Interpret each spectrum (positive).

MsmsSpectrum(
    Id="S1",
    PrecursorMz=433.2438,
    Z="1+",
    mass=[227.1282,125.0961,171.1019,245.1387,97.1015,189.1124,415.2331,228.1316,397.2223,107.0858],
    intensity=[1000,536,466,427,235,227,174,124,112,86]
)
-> Ion formula probably C21H37O9+. Retention 5.5 min.
Peak assignments: 415.2331 = C21H35O8+ (H2O lost); 397.2223 = C21H33O7+ (2 H2O lost); 245.1387 = C12H21O5+; 227.1282 = C12H19O4+; 189.1124 = C9H17O4+; 171.1019 = C9H15O3+; 107.0858 = C8H11+; 97.1015 = C7H13+

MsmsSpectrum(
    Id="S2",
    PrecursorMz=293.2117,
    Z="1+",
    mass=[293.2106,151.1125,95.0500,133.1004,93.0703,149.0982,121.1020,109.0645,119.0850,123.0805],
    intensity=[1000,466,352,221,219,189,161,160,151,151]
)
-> The ion is C18H29O3+. Retention 5.6 min.
Peak assignments: 293.2106 = C18H29O3+ precursor; 151.1125 = C10H15O+; 123.0805 = C8H11O+; 121.1020 = C9H13+; 119.0850 = C9H11+; 109.0645 = C7H9O+; 95.0500 = C6H7O+; 93.0703 = C7H9+

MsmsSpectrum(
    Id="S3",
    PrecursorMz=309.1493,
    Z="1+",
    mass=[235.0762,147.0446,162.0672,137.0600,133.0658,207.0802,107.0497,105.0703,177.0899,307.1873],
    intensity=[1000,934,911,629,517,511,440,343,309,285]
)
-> The ion is C20H21O3+. Retention 5.9 min.
Peak assignments: 235.0762 = C16H11O2+ (C4H10O lost); 207.0802 = C15H11O+; 162.0672 = C10H10O2+•; 147.0446 = C9H7O2+; 137.0600 = C8H9O2+; 133.0658 = C9H9O+; 107.0497 = C7H7O+; 105.0703 = C8H9+

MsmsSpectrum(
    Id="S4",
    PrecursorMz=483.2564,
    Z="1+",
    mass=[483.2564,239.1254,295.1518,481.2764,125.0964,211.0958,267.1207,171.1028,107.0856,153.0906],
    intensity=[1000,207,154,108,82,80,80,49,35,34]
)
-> Ion C23H40NaO9+, likely [M+Na]+ of C23H40O9; structure open. Likely class: Glycerolipids. Retention 6.3 min.
Peak assignments: 483.2564 = C23H40NaO9+ precursor; 295.1518 = C14H24NaO5+; 267.1207 = C12H20NaO5+; 239.1254 = C11H20NaO4+; 171.1028 = C9H15O3+; 153.0906 = C9H13O2+; 107.0856 = C8H11+

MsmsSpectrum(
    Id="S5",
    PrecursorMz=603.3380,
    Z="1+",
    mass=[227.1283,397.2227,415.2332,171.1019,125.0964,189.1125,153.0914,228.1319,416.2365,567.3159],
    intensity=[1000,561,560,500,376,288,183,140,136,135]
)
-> Ion formula probably C30H51O12+. Retention 6.4 min.
Peak assignments: 567.3159 = C30H47O10+ (2 H2O lost); 415.2332 = C21H35O8+; 397.2227 = C21H33O7+; 227.1283 = C12H19O4+; 189.1125 = C9H17O4+; 171.1019 = C9H15O3+; 153.0914 = C9H13O2+

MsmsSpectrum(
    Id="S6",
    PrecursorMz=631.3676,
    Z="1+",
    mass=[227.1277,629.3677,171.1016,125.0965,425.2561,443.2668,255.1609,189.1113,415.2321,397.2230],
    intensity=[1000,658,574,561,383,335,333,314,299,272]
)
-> Ion C32H55O12+, likely [M+H]+ of C32H54O12; structure open. Retention 6.8 min.
Ranked candidates for C32H54O12 [M+H]+: CCOC(=O)CCCCCCCC(=O)OCC(COC(=O)CCCCCCCC(=O)O)OC(=O)CCCCCCCC(=O)O (in silico) (0.07); CCOC(=O)CCCCCCCC(=O)OC(COC(=O)CCCCCCCC(=O)O)COC(=O)CCCCCCCC(=O)O (in silico) (0.03); not listed (0.90)
Peak assignments: 415.2321 = C21H35O8+; 397.2230 = C21H33O7+; 227.1277 = C12H19O4+; 171.1016 = C9H15O3+

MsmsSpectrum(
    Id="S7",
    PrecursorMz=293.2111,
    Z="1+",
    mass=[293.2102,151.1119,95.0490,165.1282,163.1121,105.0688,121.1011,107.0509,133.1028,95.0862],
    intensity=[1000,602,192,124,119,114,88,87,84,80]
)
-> The ion is C18H29O3+. Retention 6.8 min.
Peak assignments: 293.2102 = C18H29O3+ precursor; 165.1282 = C11H17O+; 163.1121 = C11H15O+; 151.1119 = C10H15O+; 121.1011 = C9H13+; 95.0862 = C7H11+; 95.0490 = C6H7O+

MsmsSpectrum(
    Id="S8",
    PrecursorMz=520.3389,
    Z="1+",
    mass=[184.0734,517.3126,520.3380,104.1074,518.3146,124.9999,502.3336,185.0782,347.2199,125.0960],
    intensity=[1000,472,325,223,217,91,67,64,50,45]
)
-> Lipid: LPC 18:2 (C26H50NO7P, [M+H]+). Double-bond position and branching are not determined. Retention 6.8 min.
Peak assignments: 520.3380 = C26H51NO7P+ precursor; 184.0734 = C5H15NO4P+; 124.9999 = C2H6O4P+; 104.1074 = C5H14NO+

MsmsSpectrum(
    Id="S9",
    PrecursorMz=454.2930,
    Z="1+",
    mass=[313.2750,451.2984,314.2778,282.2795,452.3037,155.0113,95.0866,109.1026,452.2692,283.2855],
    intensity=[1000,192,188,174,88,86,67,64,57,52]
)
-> Fragments are those of a lysophosphatidylethanolamine. Mass fits LPE 16:0, C21H44NO7P, as [M+H]+. Retention 7.0 min.
Peak assignments: 313.2750 = C19H37O3+; 282.2795 = C18H36NO+; 155.0113 = C3H8O5P+; 95.0866 = C7H11+

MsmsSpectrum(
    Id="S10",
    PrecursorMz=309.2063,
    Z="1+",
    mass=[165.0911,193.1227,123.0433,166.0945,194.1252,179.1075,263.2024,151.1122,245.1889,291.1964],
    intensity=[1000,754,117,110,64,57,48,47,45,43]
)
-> The ion is C18H29O4+. Retention 7.0 min.
Peak assignments: 291.1964 = C18H27O3+ (H2O lost); 193.1227 = C12H17O2+; 179.1075 = C11H15O2+; 165.0911 = C10H13O2+; 151.1122 = C10H15O+; 123.0433 = C7H7O2+

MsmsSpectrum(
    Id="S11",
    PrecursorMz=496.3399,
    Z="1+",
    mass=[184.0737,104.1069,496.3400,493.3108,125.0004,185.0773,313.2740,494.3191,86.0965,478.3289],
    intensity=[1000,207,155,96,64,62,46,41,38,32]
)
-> LPC 16:0, C24H50NO7P, [M+H]+; lysophosphatidylcholine by its class-specific fragments. Retention 7.0 min.
Peak assignments: 496.3400 = C24H51NO7P+ precursor; 313.2740 = C19H37O3+; 184.0737 = C5H15NO4P+; 125.0004 = C2H6O4P+; 104.1069 = C5H14NO+

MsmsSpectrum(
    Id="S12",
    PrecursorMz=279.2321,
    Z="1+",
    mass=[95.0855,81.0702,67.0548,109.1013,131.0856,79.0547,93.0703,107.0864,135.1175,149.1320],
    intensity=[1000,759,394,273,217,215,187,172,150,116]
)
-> The ion is C18H31O2+. Retention 7.1 min.
Peak assignments: 149.1320 = C11H17+; 135.1175 = C10H15+; 131.0856 = C10H11+; 109.1013 = C8H13+; 107.0864 = C8H11+; 95.0855 = C7H11+; 93.0703 = C7H9+; 81.0702 = C6H9+; 79.0547 = C6H7+; 67.0548 = C5H7+

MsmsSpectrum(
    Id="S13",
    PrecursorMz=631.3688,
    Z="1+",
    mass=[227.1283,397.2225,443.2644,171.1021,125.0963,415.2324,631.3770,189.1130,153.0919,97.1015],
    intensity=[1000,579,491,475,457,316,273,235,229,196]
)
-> Ion C32H55O12+, likely [M+H]+ of C32H54O12; structure open. Retention 7.3 min.
Ranked candidates for C32H54O12 [M+H]+: CCOC(=O)CCCCCCCC(=O)OCC(COC(=O)CCCCCCCC(=O)O)OC(=O)CCCCCCCC(=O)O (in silico) (0.07); CCOC(=O)CCCCCCCC(=O)OC(COC(=O)CCCCCCCC(=O)O)COC(=O)CCCCCCCC(=O)O (in silico) (0.03); not listed (0.90)
Peak assignments: 631.3770 = C32H55O12+ precursor; 443.2644 = C23H39O8+; 415.2324 = C21H35O8+; 397.2225 = C21H33O7+; 227.1283 = C12H19O4+; 189.1130 = C9H17O4+; 171.1021 = C9H15O3+; 153.0919 = C9H13O2+; 97.1015 = C7H13+

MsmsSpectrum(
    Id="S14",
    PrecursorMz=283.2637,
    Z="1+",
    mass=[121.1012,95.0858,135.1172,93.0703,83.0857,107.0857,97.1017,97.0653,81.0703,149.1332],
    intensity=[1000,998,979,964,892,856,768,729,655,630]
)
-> The ion is C18H35O2+. Retention 7.7 min.
Peak assignments: 149.1332 = C11H17+; 135.1172 = C10H15+; 121.1012 = C9H13+; 107.0857 = C8H11+; 97.1017 = C7H13+; 97.0653 = C6H9O+; 95.0858 = C7H11+; 93.0703 = C7H9+; 83.0857 = C6H11+; 81.0703 = C6H9+

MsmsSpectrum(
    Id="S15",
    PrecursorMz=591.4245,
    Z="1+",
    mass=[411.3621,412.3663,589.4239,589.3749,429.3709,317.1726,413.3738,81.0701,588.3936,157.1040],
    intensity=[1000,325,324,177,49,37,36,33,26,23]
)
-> Ion C35H59O7+, likely [M+H]+ of C35H58O7; structure open. Retention 8.5 min.
Ranked candidates for C35H58O7 [M+H]+: CCC(CCC(C)C1CCC2C3C(=O)C=C4CC(OC5OC(CO)C(O)C(O)C5O)CCC4(C)C3CCC12C)C(C)C (0.47); not listed (0.53)
Peak assignments: 411.3621 = C29H47O+

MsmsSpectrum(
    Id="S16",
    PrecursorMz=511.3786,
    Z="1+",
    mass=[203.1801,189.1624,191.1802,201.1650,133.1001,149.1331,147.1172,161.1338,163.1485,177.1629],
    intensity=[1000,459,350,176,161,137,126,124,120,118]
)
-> The ion is C33H51O4+. Retention 9.4 min.
Peak assignments: 203.1801 = C15H23+; 201.1650 = C15H21+; 191.1802 = C14H23+; 163.1485 = C12H19+; 149.1331 = C11H17+; 147.1172 = C11H15+

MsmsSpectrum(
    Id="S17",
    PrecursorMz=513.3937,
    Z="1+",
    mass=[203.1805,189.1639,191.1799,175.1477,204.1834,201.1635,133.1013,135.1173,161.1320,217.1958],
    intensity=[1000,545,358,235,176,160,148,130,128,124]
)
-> The ion is C33H53O4+. Retention 9.4 min.
Peak assignments: 217.1958 = C16H25+; 203.1805 = C15H23+; 201.1635 = C15H21+; 191.1799 = C14H23+; 189.1639 = C14H21+; 175.1477 = C13H19+; 161.1320 = C12H17+; 135.1173 = C10H15+; 133.1013 = C10H13+

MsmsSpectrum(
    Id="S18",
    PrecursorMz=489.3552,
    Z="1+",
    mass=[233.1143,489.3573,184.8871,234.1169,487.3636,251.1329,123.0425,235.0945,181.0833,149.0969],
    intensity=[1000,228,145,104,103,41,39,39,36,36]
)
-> Ion C28H50NaO5+, likely [M+Na]+ of C28H50O5; structure open. Retention 9.8 min.
Peak assignments: 489.3573 = C28H50NaO5+ precursor; 233.1143 = C12H18NaO3+

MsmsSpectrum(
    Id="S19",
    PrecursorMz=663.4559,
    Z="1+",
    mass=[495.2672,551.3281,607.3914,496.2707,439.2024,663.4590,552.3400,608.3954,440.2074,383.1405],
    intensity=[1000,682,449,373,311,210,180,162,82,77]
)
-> [M+H]+ of Tris(2,4-di-tert-butylphenyl)phosphate (C42H63O4P); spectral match. CC(C)(C)c1ccc(OP(=O)(Oc2ccc(C(C)(C)C)cc2C(C)(C)C)Oc2ccc(C(C)(C)C)cc2C(C)(C)C)c(C(C)(C)C)c1 No standard was run, so an isomer is possible. Retention 11.9 min.
Peak assignments: 663.4590 = C42H64O4P+ precursor; 607.3914 = C38H56O4P+ (C4H8 lost); 551.3281 = C34H48O4P+; 495.2672 = C30H40O4P+; 383.1405 = C22H24O4P+

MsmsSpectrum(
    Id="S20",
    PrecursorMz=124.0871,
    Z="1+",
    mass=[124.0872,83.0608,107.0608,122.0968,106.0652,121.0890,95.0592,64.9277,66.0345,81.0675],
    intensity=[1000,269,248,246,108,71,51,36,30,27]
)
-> The ion is C6H10N3+. Retention 13.2 min.
Peak assignments: 124.0872 = C6H10N3+ precursor; 107.0608 = C6H7N2+ (NH3 lost); 83.0608 = C4H7N2+ (C2H3N lost); 66.0345 = C4H4N+ (C2H6N2 lost)

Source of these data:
Sample origin: Homo sapiens
Mass spectrometer: maXis
Preparation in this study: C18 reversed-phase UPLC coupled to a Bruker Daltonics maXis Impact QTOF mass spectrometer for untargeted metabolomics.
Method: C18 RP-UPLC, Bruker maXis Impact
Data set: ONR Fecal match - ONR Plasma match
